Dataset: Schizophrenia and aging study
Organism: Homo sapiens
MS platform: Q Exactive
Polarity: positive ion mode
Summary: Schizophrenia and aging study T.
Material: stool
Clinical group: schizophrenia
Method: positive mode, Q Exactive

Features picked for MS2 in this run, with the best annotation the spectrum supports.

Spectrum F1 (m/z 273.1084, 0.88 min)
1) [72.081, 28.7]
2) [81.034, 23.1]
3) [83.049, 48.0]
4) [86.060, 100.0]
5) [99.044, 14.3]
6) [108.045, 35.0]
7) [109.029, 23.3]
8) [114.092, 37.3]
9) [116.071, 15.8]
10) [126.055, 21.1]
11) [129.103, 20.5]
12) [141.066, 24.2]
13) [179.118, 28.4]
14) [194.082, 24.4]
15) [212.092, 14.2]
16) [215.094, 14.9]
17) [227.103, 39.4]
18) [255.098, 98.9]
Ion C11H17N2O6+, likely [M+H]+ of C11H16N2O6; structure open.
Peaks: m/z 72.081 C4H10N+ | m/z 81.034 C5H5O+ | m/z 83.049 C5H7O+ | m/z 86.060 C4H8NO+ | m/z 99.044 C5H7O2+ | m/z 108.045 C6H6NO+ | m/z 109.029 C6H5O2+ | m/z 114.092 C6H12NO+ | m/z 116.071 C5H10NO2+ | m/z 126.055 C6H8NO2+ | m/z 129.103 C6H13N2O+ | m/z 141.066 C6H9N2O2+ | m/z 194.082 C10H12NO3+ (CH5NO3 lost) | m/z 212.092 C10H14NO4+ (CH3NO2 lost) | m/z 227.103 C10H15N2O4+ (CH2O2 lost) | m/z 255.098 C11H15N2O5+ (H2O lost)

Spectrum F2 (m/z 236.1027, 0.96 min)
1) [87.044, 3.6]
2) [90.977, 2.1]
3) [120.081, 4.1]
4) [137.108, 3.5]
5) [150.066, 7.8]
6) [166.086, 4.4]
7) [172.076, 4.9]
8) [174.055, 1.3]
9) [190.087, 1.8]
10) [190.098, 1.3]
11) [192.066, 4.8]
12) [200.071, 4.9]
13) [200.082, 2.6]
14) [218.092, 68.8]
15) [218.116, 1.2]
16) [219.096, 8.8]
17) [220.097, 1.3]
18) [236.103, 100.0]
Ion C11H14N3O3+, likely [M+H]+ of C11H13N3O3; structure open. Class: Carboxylic acids and derivatives.
Possible structures for C11H13N3O3 [M+H]+ (probability): 0.49 4-[(2-oxo-1,3-dihydrobenzimidazol-5-yl)amino]butanoic acid, O=C(O)CCCNc1ccc2[nH]c(=O)[nH]c2c1 | 0.51 other
Peaks: m/z 87.044 C4H7O2+ | m/z 120.081 C8H10N+ | m/z 137.108 C8H13N2+ (C3HNO3 lost) | m/z 150.066 C7H8N3O+ (C4H6O2 lost) | m/z 166.086 C9H12NO2+ (C2H2N2O lost) | m/z 192.066 C10H10NO3+ (CH4N2 lost) | m/z 218.092 C11H12N3O2+ (H2O lost) | m/z 236.103 C11H14N3O3+ (precursor)

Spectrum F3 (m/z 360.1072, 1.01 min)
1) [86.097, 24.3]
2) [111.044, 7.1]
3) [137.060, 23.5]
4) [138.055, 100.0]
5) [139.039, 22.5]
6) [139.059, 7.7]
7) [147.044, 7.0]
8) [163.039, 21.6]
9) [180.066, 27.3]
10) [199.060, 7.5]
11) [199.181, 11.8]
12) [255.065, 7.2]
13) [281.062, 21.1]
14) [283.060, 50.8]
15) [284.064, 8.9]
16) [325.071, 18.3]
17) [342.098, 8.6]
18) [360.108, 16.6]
Ion C18H18NO7+, likely [M+H]+ of C18H17NO7; structure open.
Peaks: m/z 111.044 C6H7O2+ | m/z 137.060 C8H9O2+ | m/z 138.055 C7H8NO2+ | m/z 139.039 C7H7O3+ | m/z 147.044 C9H7O2+ | m/z 163.039 C9H7O3+ | m/z 180.066 C9H10NO3+ | m/z 199.060 C9H11O5+ | m/z 255.065 C15H11O4+ | m/z 283.060 C16H11O5+ (C2H7NO2 lost) | m/z 325.071 C18H13O6+ (H2O + NH3 lost) | m/z 342.098 C18H16NO6+ (H2O lost) | m/z 360.108 C18H18NO7+ (precursor)
